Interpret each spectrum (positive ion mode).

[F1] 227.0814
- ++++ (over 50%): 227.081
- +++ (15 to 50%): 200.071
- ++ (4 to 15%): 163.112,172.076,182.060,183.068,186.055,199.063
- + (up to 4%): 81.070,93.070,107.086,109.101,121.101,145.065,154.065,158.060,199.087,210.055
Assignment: Ion C13H11N2O2+, likely [M+H]+ of C13H10N2O2; structure open. (p = 0.90). Observed at 10.7 min.
Annotated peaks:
145.065: C10H9O+ (C3H2N2O lost)
154.065: C11H8N+ (C2H3NO2 lost)
158.060: C10H8NO+ (C3H3NO lost)
172.076: C11H10NO+ (C2HNO lost)
182.060: C12H8NO+ (CH3NO lost)
183.068: C12H9NO+•
186.055: C11H8NO2+ (C2H3N lost)
199.063: C12H9NO2+•
199.087: C12H11N2O+ (CO lost)
200.071: C12H10NO2+ (HCN lost)
210.055: C13H8NO2+ (NH3 lost)
227.081: precursor

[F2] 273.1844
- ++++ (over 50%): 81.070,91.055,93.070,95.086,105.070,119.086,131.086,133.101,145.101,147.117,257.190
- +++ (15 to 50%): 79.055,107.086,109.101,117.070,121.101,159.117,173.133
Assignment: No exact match. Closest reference: FA 18:4+1O, CCC=CCC1C(=O)C=CC1CCCCCCCC(=O)O ([M+H-H2O]+ 275.2006), shifted by -2.0157 (-H2). 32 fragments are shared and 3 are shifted. That gives C18H25O2+. The formula is firmer than the structure. Observed at 11.0 min.
Annotated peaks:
79.055: C6H7+
81.070: C6H9+
91.055: C7H7+
93.070: C7H9+
95.086: C7H11+
105.070: C8H9+
107.086: C8H11+
109.101: C8H13+
117.070: C9H9+
119.086: C9H11+
121.101: C9H13+
131.086: C10H11+
133.101: C10H13+
145.101: C11H13+
147.117: C11H15+
159.117: C12H15+
173.133: C13H17+

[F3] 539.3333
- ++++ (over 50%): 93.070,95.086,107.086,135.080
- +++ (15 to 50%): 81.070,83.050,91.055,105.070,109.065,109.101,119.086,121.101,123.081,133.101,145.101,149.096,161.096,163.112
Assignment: Ion C31H48NaO6+; neutral C31H48O6, RDBE 8; structure open. Observed at 11.0 min.
Annotated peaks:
81.070: C6H9+
83.050: C5H7O+
91.055: C7H7+
93.070: C7H9+
95.086: C7H11+
105.070: C8H9+
107.086: C8H11+
109.065: C7H9O+
109.101: C8H13+
119.086: C9H11+
121.101: C9H13+
123.081: C8H11O+
133.101: C10H13+
135.080: C9H11O+
145.101: C11H13+
149.096: C10H13O+
161.096: C11H13O+
163.112: C11H15O+

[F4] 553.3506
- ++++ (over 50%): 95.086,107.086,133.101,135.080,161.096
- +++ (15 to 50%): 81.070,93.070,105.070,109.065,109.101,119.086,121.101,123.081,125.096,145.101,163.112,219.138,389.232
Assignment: Ion formula C34H49O6+; adduct and structure open. (p = 0.93). Observed at 11.0 min.
Annotated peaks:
81.070: C6H9+
93.070: C7H9+
95.086: C7H11+
105.070: C8H9+
107.086: C8H11+
109.065: C7H9O+
109.101: C8H13+
119.086: C9H11+
121.101: C9H13+
123.081: C8H11O+
125.096: C8H13O+
133.101: C10H13+
135.080: C9H11O+
145.101: C11H13+
161.096: C11H13O+
163.112: C11H15O+
219.138: C14H19O2+
389.232: C23H33O5+

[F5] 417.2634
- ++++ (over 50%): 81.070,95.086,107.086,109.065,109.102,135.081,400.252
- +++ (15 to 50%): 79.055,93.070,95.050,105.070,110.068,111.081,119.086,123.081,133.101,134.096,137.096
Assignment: Ion formula C25H37O5+; adduct and structure open. (p = 0.99). Observed at 10.8 min.
Annotated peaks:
79.055: C6H7+
81.070: C6H9+
93.070: C7H9+
95.050: C6H7O+
95.086: C7H11+
105.070: C8H9+
107.086: C8H11+
109.065: C7H9O+
109.102: C8H13+
111.081: C7H11O+
119.086: C9H11+
123.081: C8H11O+
133.101: C10H13+
135.081: C9H11O+
137.096: C9H13O+

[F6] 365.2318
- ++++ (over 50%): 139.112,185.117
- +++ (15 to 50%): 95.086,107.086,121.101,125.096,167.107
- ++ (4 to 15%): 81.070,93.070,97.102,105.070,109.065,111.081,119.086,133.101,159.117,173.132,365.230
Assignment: Ion C21H33O5+; neutral C21H32O5, RDBE 6; structure open. Observed at 11.1 min.
Annotated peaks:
81.070: C6H9+
93.070: C7H9+
95.086: C7H11+
97.102: C7H13+
105.070: C8H9+
107.086: C8H11+
109.065: C7H9O+
111.081: C7H11O+
119.086: C9H11+
121.101: C9H13+
125.096: C8H13O+
133.101: C10H13+
139.112: C9H15O+
159.117: C12H15+
167.107: C10H15O2+
173.132: C13H17+
185.117: C10H17O3+
365.230: precursor

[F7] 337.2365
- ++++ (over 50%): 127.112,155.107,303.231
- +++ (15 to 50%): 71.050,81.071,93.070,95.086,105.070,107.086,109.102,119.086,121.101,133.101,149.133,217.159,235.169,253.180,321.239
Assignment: Ion formula C20H33O4+; adduct and structure open. (p = 1.00). Observed at 10.7 min.
Annotated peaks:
71.050: C4H7O+
81.071: C6H9+
93.070: C7H9+
95.086: C7H11+
105.070: C8H9+
107.086: C8H11+
109.102: C8H13+
119.086: C9H11+
121.101: C9H13+
127.112: C8H15O+
133.101: C10H13+
149.133: C11H17+
155.107: C9H15O2+
217.159: C15H21O+
235.169: C15H23O2+
253.180: C15H25O3+ (C5H8O lost)

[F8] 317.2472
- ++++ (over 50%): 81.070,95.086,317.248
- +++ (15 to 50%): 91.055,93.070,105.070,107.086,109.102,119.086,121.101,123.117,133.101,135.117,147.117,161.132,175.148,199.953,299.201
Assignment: Ion formula C21H33O2+; adduct and structure open. (p = 1.00). Observed at 10.8 min.
Annotated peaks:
81.070: C6H9+
91.055: C7H7+
93.070: C7H9+
95.086: C7H11+
105.070: C8H9+
107.086: C8H11+
109.102: C8H13+
119.086: C9H11+
121.101: C9H13+
123.117: C9H15+
133.101: C10H13+
135.117: C10H15+
147.117: C11H15+
161.132: C12H17+
175.148: C13H19+
317.248: precursor

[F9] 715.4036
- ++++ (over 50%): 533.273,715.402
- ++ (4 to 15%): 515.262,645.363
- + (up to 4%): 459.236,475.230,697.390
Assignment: Ion C38H60NaO11+, likely [M+Na]+ of C38H60O11; structure open. (p = 0.96). Observed at 10.7 min.
Annotated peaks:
515.262: C27H40NaO8+
533.273: C27H42NaO9+
715.402: precursor

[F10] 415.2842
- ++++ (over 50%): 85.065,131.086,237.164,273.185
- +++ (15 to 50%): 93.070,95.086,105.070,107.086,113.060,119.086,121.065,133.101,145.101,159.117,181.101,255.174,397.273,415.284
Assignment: Ion formula C26H39O4+; adduct and structure open. (p = 1.00). Observed at 10.9 min.
Annotated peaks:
85.065: C5H9O+
93.070: C7H9+
95.086: C7H11+
105.070: C8H9+
107.086: C8H11+
113.060: C6H9O2+
119.086: C9H11+
121.065: C8H9O+
131.086: C10H11+
133.101: C10H13+
145.101: C11H13+
159.117: C12H15+
181.101: C14H13+
237.164: C18H21+
255.174: C18H23O+
273.185: C18H25O2+
415.284: precursor

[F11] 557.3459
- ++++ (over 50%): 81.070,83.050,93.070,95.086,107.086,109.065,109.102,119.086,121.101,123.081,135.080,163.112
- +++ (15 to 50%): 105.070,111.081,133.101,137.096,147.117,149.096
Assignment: Ion formula C33H49O7+; adduct and structure open. (p = 0.93). Observed at 11.0 min.
Annotated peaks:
81.070: C6H9+
83.050: C5H7O+
93.070: C7H9+
95.086: C7H11+
105.070: C8H9+
107.086: C8H11+
109.065: C7H9O+
109.102: C8H13+
111.081: C7H11O+
119.086: C9H11+
121.101: C9H13+
123.081: C8H11O+
133.101: C10H13+
135.080: C9H11O+
137.096: C9H13O+
147.117: C11H15+
149.096: C10H13O+
163.112: C11H15O+

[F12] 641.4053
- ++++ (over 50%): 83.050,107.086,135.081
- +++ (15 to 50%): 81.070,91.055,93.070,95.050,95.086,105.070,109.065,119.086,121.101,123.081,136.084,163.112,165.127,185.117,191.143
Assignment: Best formula C38H56O8 as [M+H]+; not identified further. Observed at 10.9 min.
Annotated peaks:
81.070: C6H9+
83.050: C5H7O+
91.055: C7H7+
93.070: C7H9+
95.050: C6H7O+
95.086: C7H11+
105.070: C8H9+
107.086: C8H11+
109.065: C7H9O+
119.086: C9H11+
121.101: C9H13+
123.081: C8H11O+
135.081: C9H11O+
163.112: C11H15O+
165.127: C11H17O+
185.117: C10H17O3+
191.143: C13H19O+

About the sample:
Source: Streptomyces scabies
MS platform: Q Exactive
Sample metadata: medium: OBA; genotype: wild type; extract: methanol
Data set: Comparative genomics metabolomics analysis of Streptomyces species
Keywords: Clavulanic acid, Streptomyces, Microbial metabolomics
